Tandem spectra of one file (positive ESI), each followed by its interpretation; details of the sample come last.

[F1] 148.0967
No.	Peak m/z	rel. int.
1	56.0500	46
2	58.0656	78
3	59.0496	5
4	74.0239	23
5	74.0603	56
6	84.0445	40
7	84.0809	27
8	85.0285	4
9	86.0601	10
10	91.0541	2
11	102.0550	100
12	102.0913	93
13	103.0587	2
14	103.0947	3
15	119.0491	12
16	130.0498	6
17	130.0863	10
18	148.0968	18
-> Ion formula C6H14NO3+; adduct and structure open. Likely class: Carboxylic acids and derivatives. Observed at 22 s.
Annotated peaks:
  m/z 56.0500 C3H6N+
  m/z 58.0656 C3H8N+
  m/z 59.0496 C3H7O+
  m/z 74.0239 C2H4NO2+
  m/z 74.0603 C3H8NO+
  m/z 84.0445 C4H6NO+
  m/z 84.0809 C5H10N+
  m/z 85.0285 C4H5O2+
  m/z 86.0601 C4H8NO+
  m/z 102.0550 C4H8NO2+
  m/z 102.0913 C5H12NO+
  m/z 130.0863 C6H12NO2+
  m/z 148.0968 precursor

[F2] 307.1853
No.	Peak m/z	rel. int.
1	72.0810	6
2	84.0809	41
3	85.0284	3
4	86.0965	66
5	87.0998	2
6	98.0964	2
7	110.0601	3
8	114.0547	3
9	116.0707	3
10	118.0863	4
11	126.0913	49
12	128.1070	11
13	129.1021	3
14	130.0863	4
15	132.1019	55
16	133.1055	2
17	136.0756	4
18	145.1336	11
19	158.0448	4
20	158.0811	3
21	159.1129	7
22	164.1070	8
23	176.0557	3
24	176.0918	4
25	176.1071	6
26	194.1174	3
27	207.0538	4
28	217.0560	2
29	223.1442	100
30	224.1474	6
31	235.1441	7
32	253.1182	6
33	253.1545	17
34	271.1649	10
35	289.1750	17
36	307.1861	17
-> Likely formula C13H26N2O6 ([M+H]+, ion C13H27N2O6+). Observed at 22 s.
Candidates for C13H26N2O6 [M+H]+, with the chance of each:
  15% CC(=O)NCCCCCNCC(=O)C(O)C(O)C(O)CO (in silico)
  4% CC(=O)NCCCCCNC(C=O)C(O)C(O)C(O)CO (in silico)
  81% other
Annotated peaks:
  m/z 72.0810 C4H10N+
  m/z 84.0809 C5H10N+
  m/z 86.0965 C5H12N+
  m/z 126.0913 C7H12NO+
  m/z 128.1070 C7H14NO+
  m/z 130.0863 C6H12NO2+
  m/z 132.1019 C6H14NO2+
  m/z 145.1336 C7H17N2O+
  m/z 158.0448 C6H8NO4+
  m/z 159.1129 C7H15N2O2+
  m/z 164.1070 C10H14NO+
  m/z 176.1071 C11H14NO+
  m/z 223.1442 C12H19N2O2+
  m/z 235.1441 C13H19N2O2+
  m/z 253.1545 C13H21N2O3+
  m/z 271.1649 C13H23N2O4+
  m/z 289.1750 C13H25N2O5+
  m/z 307.1861 precursor

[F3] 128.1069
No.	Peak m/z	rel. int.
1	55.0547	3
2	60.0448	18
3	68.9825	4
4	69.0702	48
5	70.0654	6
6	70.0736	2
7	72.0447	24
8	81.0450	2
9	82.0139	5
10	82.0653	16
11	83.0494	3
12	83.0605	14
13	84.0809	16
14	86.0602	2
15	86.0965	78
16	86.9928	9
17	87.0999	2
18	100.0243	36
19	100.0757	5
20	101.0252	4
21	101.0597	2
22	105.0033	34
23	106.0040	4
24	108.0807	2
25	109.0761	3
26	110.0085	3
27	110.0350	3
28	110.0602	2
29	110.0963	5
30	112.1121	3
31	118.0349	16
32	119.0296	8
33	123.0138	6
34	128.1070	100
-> Ion formula C7H14NO+; adduct and structure open. Observed at 16 s.
Annotated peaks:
  m/z 55.0547 C4H7+
  m/z 60.0448 C2H6NO+
  m/z 69.0702 C5H9+
  m/z 70.0654 C4H8N+
  m/z 72.0447 C3H6NO+
  m/z 82.0653 C5H8N+
  m/z 84.0809 C5H10N+
  m/z 86.0965 C5H12N+
  m/z 100.0757 C5H10NO+
  m/z 110.0963 C7H12N+
  m/z 128.1070 precursor

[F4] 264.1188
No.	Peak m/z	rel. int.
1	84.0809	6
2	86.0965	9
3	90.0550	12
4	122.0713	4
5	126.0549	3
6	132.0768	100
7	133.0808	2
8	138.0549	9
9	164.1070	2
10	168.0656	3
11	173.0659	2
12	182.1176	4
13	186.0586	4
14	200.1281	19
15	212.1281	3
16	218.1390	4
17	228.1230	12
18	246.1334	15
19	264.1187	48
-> Ion formula C9H18N3O6+; adduct and structure open. Another ion of the same compound would help confirm this. Observed at 20 s.
Annotated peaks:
  m/z 84.0809 C5H10N+
  m/z 86.0965 C5H12N+
  m/z 90.0550 C3H8NO2+
  m/z 122.0713 C6H8N3+
  m/z 132.0768 C4H10N3O2+
  m/z 138.0549 C7H8NO2+
  m/z 264.1187 precursor

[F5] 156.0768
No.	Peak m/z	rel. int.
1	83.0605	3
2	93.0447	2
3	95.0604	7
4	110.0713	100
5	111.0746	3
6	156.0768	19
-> [M+H]+ of C6H9N3O2: histidine, NC(Cc1c[nH]cn1)C(=O)O. Likely class: Carboxylic acids and derivatives. Observed at 15 s.
Candidates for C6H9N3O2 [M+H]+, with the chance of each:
  91% histidine, NC(Cc1c[nH]cn1)C(=O)O
  9% other
Annotated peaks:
  m/z 95.0604 C5H7N2+
  m/z 110.0713 C5H8N3+ histidine immonium
  m/z 156.0768 precursor

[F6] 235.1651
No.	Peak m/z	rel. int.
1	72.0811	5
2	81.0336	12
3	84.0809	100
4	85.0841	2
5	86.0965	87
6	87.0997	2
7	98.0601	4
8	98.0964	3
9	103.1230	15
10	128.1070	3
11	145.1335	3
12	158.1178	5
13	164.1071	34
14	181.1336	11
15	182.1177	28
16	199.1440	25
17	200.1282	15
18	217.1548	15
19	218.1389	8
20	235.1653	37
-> Likely formula C10H22N2O4 ([M+H]+, ion C10H23N2O4+). Likely class: Organooxygen compounds. Observed at 14 s.
Candidates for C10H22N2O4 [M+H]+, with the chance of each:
  39% 1-(5-aminopentylamino)-3,4,5-trihydroxypentan-2-one, NCCCCCNCC(=O)C(O)C(O)CO
  3% NCCCCCNCC1OC(O)C(O)C1O (in silico)
  58% other
Annotated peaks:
  m/z 72.0811 C4H10N+
  m/z 81.0336 C5H5O+
  m/z 84.0809 C5H10N+
  m/z 86.0965 C5H12N+
  m/z 98.0601 C5H8NO+
  m/z 103.1230 C5H15N2+
  m/z 158.1178 C8H16NO2+
  m/z 164.1071 C10H14NO+
  m/z 181.1336 C10H17N2O+
  m/z 182.1177 C10H16NO2+
  m/z 199.1440 C10H19N2O2+
  m/z 200.1282 C10H18NO3+
  m/z 217.1548 C10H21N2O3+
  m/z 218.1389 C10H20NO4+
  m/z 235.1653 precursor

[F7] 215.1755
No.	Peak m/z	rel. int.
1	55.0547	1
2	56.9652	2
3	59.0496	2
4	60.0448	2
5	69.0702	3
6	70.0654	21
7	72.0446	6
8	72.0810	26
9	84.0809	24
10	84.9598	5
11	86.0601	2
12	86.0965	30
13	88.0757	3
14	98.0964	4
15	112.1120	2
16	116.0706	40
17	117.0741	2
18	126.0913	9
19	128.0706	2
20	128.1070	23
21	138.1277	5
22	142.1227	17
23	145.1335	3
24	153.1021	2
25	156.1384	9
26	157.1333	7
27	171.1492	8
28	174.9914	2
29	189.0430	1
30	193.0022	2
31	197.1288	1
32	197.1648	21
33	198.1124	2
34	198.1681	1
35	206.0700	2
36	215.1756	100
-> Likely formula C11H22N2O2 ([M+H]+, ion C11H23N2O2+). Observed at 23 s.
Annotated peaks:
  m/z 59.0496 C3H7O+
  m/z 60.0448 C2H6NO+
  m/z 69.0702 C5H9+
  m/z 70.0654 C4H8N+
  m/z 72.0446 C3H6NO+
  m/z 72.0810 C4H10N+
  m/z 84.0809 C5H10N+
  m/z 86.0601 C4H8NO+
  m/z 86.0965 C5H12N+
  m/z 88.0757 C4H10NO+
  m/z 98.0964 C6H12N+
  m/z 112.1120 C7H14N+
  m/z 116.0706 C5H10NO2+
  m/z 126.0913 C7H12NO+
  m/z 128.1070 C7H14NO+
  m/z 138.1277 C9H16N+
  m/z 142.1227 C8H16NO+
  m/z 145.1335 C7H17N2O+
  m/z 153.1021 C8H13N2O+
  m/z 156.1384 C9H18NO+
  m/z 157.1333 C8H17N2O+
  m/z 171.1492 C9H19N2O+
  m/z 197.1648 C11H21N2O+
  m/z 215.1756 precursor

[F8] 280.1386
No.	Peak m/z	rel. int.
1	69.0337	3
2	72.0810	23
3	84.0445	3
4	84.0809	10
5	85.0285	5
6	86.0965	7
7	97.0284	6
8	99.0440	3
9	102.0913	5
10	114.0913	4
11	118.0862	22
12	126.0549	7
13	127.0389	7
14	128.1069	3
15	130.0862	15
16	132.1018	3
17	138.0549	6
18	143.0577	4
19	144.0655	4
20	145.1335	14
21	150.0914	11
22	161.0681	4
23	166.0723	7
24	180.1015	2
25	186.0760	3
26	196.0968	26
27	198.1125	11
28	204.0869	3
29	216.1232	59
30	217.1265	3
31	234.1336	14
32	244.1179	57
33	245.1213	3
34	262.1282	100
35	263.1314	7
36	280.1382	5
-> Likely formula C11H21NO7 ([M+H]+, ion C11H22NO7+). Observed at 21 s.
Candidates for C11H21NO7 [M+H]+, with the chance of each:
  16% N-(1-Deoxy-1-fructosyl)valine, CC(C)C(NCC1(O)OC(CO)C(O)C1O)C(=O)O
  8% CC(C)C(NCC(=O)C(O)C(O)C(O)CO)C(=O)O
  7% N-(1-deoxy-fructopyranos-1-yl)-valine betaine, CC(C)C(NCC1(O)OCC(O)C(O)C1O)C(=O)O
  69% other
Annotated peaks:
  m/z 72.0810 C4H10N+
  m/z 84.0809 C5H10N+
  m/z 85.0285 C4H5O2+
  m/z 86.0965 C5H12N+
  m/z 97.0284 C5H5O2+
  m/z 102.0913 C5H12NO+
  m/z 118.0862 C5H12NO2+
  m/z 126.0549 C6H8NO2+
  m/z 127.0389 C6H7O3+
  m/z 130.0862 C6H12NO2+
  m/z 138.0549 C7H8NO2+
  m/z 150.0914 C9H12NO+
  m/z 196.0968 C10H14NO3+
  m/z 198.1125 C10H16NO3+
  m/z 216.1232 C10H18NO4+
  m/z 234.1336 C10H20NO5+
  m/z 244.1179 C11H18NO5+
  m/z 262.1282 C11H20NO6+
  m/z 280.1382 precursor

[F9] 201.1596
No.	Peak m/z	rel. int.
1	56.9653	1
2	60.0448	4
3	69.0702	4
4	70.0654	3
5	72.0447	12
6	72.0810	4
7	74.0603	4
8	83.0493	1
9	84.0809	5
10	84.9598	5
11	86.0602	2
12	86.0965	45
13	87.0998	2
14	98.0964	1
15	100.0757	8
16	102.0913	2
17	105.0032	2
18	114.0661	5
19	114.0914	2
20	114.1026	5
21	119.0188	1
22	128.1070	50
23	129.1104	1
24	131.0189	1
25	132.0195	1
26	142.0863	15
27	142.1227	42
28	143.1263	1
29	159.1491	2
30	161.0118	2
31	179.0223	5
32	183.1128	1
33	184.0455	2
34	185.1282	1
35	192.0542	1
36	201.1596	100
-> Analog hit: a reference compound | CCNCCCCCNC(C)=O | [M+H]+ | delta +27.9949 | +CO. Ion C10H21N2O2+, neutral C10H20N2O2. The formula is firmer than the structure. Observed at 20 s.
Annotated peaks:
  m/z 60.0448 C2H6NO+
  m/z 69.0702 C5H9+
  m/z 72.0447 C3H6NO+
  m/z 86.0965 C5H12N+
  m/z 114.0914 C6H12NO+
  m/z 128.1070 C7H14NO+
  m/z 142.1227 C8H16NO+
  m/z 159.1491 C8H19N2O+
  m/z 201.1596 precursor

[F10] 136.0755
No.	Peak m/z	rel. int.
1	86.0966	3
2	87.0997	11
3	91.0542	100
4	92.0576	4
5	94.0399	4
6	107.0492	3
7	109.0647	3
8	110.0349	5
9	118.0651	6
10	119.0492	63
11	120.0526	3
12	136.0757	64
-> Ion formula C8H10NO+; adduct and structure open. Observed at 23 s.
Annotated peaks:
  m/z 91.0542 C7H7+
  m/z 118.0651 C8H8N+
  m/z 119.0492 C8H7O+
  m/z 136.0757 precursor

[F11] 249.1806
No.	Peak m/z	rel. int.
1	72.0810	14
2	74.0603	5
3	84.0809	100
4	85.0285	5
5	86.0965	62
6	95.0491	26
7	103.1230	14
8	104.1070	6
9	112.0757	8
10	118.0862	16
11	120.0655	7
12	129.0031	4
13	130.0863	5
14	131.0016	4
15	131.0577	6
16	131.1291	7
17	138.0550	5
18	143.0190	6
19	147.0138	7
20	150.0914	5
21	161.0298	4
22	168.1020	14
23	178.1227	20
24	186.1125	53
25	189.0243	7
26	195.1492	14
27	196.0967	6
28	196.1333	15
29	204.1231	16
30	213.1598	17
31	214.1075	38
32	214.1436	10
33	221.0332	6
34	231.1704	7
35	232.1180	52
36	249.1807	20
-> Likely formula C11H24N2O4 ([M+H]+, ion C11H25N2O4+). Observed at 19 s.
Annotated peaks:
  m/z 72.0810 C4H10N+
  m/z 74.0603 C3H8NO+
  m/z 84.0809 C5H10N+
  m/z 85.0285 C4H5O2+
  m/z 86.0965 C5H12N+
  m/z 95.0491 C6H7O+
  m/z 103.1230 C5H15N2+
  m/z 104.1070 C5H14NO+
  m/z 112.0757 C6H10NO+
  m/z 118.0862 C5H12NO2+
  m/z 120.0655 C4H10NO3+
  m/z 130.0863 C6H12NO2+
  m/z 150.0914 C9H12NO+
  m/z 168.1020 C9H14NO2+
  m/z 178.1227 C11H16NO+
  m/z 186.1125 C9H16NO3+
  m/z 195.1492 C11H19N2O+
  m/z 196.1333 C11H18NO2+
  m/z 204.1231 C9H18NO4+
  m/z 213.1598 C11H21N2O2+
  m/z 214.1436 C11H20NO3+
  m/z 231.1704 C11H23N2O3+
  m/z 249.1807 precursor

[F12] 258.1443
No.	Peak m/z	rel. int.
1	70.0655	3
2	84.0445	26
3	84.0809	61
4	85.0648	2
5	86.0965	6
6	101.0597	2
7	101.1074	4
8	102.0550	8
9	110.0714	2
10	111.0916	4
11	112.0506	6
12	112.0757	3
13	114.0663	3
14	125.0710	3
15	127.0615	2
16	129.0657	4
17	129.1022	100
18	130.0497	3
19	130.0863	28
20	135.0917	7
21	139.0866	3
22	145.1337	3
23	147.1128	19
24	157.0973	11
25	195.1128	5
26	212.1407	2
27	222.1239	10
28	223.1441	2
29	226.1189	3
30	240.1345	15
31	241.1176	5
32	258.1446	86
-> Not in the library, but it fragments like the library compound (NC(CCCCNC(=O)CCC(N)C(=O)O)C(=O)O) offset by -18.0106 = -H2O. That gives C11H20N3O4+. The formula is firmer than the structure. Observed at 21 s.
Annotated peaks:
  m/z 70.0655 C4H8N+
  m/z 84.0445 C4H6NO+
  m/z 84.0809 C5H10N+
  m/z 101.1074 C5H13N2+
  m/z 102.0550 C4H8NO2+
  m/z 111.0916 C6H11N2+
  m/z 112.0757 C6H10NO+
  m/z 129.1022 C6H13N2O+
  m/z 130.0497 C5H8NO3+
  m/z 130.0863 C6H12NO2+
  m/z 147.1128 C6H15N2O2+
  m/z 195.1128 C10H15N2O2+
  m/z 240.1345 C11H18N3O3+
  m/z 241.1176 C11H17N2O4+
  m/z 258.1446 precursor

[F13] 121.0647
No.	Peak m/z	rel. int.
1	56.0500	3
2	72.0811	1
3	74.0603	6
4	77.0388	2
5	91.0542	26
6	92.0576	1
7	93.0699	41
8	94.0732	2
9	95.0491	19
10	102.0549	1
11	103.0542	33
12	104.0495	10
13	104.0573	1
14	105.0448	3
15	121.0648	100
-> Ion formula C8H9O+; adduct and structure open. Observed at 23 s.
Annotated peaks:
  m/z 77.0388 C6H5+
  m/z 91.0542 C7H7+
  m/z 93.0699 C7H9+
  m/z 95.0491 C6H7O+
  m/z 103.0542 C8H7+
  m/z 121.0648 precursor

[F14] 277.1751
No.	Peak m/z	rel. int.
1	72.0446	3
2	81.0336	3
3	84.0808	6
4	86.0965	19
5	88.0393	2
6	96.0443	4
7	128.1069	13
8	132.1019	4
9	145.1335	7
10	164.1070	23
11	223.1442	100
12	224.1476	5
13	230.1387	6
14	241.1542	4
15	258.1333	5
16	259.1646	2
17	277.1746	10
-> Likely formula C12H24N2O5 ([M+H]+, ion C12H25N2O5+). Observed at 21 s.
Candidates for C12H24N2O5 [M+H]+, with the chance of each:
  12% CC(=O)NCCCCCNCC(=O)C(O)C(O)CO (in silico)
  88% other
Annotated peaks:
  m/z 84.0808 C5H10N+
  m/z 86.0965 C5H12N+
  m/z 128.1069 C7H14NO+
  m/z 132.1019 C6H14NO2+
  m/z 145.1335 C7H17N2O+
  m/z 164.1070 C10H14NO+
  m/z 223.1442 C12H19N2O2+
  m/z 230.1387 C11H20NO4+
  m/z 277.1746 precursor

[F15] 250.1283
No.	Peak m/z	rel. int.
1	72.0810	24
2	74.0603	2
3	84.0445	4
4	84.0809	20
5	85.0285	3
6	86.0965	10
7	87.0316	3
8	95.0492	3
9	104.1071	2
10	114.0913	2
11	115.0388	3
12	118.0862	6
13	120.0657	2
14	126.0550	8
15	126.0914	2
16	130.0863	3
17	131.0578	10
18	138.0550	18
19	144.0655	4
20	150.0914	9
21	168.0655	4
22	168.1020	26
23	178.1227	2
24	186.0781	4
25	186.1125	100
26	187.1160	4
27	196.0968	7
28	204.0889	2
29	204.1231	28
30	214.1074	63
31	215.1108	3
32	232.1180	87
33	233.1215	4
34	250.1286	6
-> Likely formula C10H19NO6 ([M+H]+, ion C10H20NO6+). Likely class: Carboxylic acids and derivatives. Observed at 21 s.
Candidates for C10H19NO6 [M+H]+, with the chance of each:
  14% CC(C)C(NCC1(O)OCC(O)C1O)C(=O)O (in silico)
  13% CC(C)C(NCC(=O)C(O)C(O)CO)C(=O)O
  4% O=C(O)CCCCNCC1(O)OCC(O)C1O
  69% other
Annotated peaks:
  m/z 72.0810 C4H10N+
  m/z 84.0809 C5H10N+
  m/z 86.0965 C5H12N+
  m/z 118.0862 C5H12NO2+
  m/z 126.0550 C6H8NO2+
  m/z 138.0550 C7H8NO2+
  m/z 144.0655 C6H10NO3+
  m/z 150.0914 C9H12NO+
  m/z 168.1020 C9H14NO2+
  m/z 186.1125 C9H16NO3+
  m/z 196.0968 C10H14NO3+
  m/z 204.1231 C9H18NO4+
  m/z 214.1074 C10H16NO4+
  m/z 232.1180 C10H18NO5+
  m/z 250.1286 precursor

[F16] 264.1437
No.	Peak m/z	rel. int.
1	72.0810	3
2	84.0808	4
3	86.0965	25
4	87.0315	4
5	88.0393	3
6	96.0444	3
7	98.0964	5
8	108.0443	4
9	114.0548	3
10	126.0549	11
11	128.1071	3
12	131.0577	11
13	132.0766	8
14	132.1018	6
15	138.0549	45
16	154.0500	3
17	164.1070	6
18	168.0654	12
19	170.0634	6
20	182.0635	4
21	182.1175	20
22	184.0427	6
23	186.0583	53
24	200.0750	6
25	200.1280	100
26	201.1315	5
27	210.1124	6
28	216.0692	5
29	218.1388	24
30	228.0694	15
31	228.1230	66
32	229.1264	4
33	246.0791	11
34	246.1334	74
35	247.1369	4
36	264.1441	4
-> Likely formula C11H21NO6 ([M+H]+, ion C11H22NO6+). Likely class: Carboxylic acids and derivatives. Observed at 22 s.
Candidates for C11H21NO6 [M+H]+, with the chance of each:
  7% CC(C)CC(NC(C=O)C(O)C(O)CO)C(=O)O (in silico)
  4% CC(C)CC(NCC(=O)C(O)C(O)CO)C(=O)O
  89% other
Annotated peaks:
  m/z 86.0965 C5H12N+
  m/z 98.0964 C6H12N+
  m/z 108.0443 C6H6NO+
  m/z 126.0549 C6H8NO2+
  m/z 132.1018 C6H14NO2+
  m/z 138.0549 C7H8NO2+
  m/z 164.1070 C10H14NO+
  m/z 168.0654 C8H10NO3+
  m/z 182.1175 C10H16NO2+
  m/z 200.1280 C10H18NO3+
  m/z 210.1124 C11H16NO3+
  m/z 218.1388 C10H20NO4+
  m/z 228.1230 C11H18NO4+
  m/z 246.1334 C11H20NO5+
  m/z 264.1441 precursor

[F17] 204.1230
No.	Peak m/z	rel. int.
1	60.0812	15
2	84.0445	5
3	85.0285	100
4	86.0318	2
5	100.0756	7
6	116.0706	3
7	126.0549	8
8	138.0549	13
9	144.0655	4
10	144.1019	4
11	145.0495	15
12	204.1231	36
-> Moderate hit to Acetylcarnitine, CC(=O)OC(CC(=O)O)C[N+](C)(C)C; C9H18NO4 as [M]+. The formula is firmer than the structure. Lipid shorthand: CAR 2:0. Co-elutes with F11, which gives this ion as a fragment: possibly formed in the source. Observed at 20 s.
Annotated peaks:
  m/z 60.0812 C3H10N+
  m/z 85.0285 C4H5O2+
  m/z 144.1019 C7H14NO2+
  m/z 145.0495 C6H9O4+
  m/z 204.1231 precursor

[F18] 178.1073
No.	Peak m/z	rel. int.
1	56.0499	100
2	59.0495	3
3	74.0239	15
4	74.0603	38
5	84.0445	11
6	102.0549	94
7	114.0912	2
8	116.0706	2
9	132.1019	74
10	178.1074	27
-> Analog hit: threonine | CC(O)C(N)C(=O)O | [M+H]+ | delta +58.0419 | +C3H6O. That gives C7H15NO4 ([M+H]+). The formula is firmer than the structure. Observed at 20 s.
Annotated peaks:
  m/z 56.0499 C3H6N+
  m/z 74.0239 C2H4NO2+
  m/z 74.0603 C3H8NO+
  m/z 84.0445 C4H6NO+
  m/z 102.0549 C4H8NO2+
  m/z 114.0912 C6H12NO+
  m/z 116.0706 C5H10NO2+
  m/z 132.1019 C6H14NO2+
  m/z 178.1074 precursor

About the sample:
Sample origin: Homo sapiens
Acquired on: Q Exactive
Study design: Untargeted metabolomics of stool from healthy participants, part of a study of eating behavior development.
This injection: material: stool; method: C18 RP-UHPLC, Q Exactive, positive mode; clinical group: healthy; extract: ethanol-water (9:1)
Title: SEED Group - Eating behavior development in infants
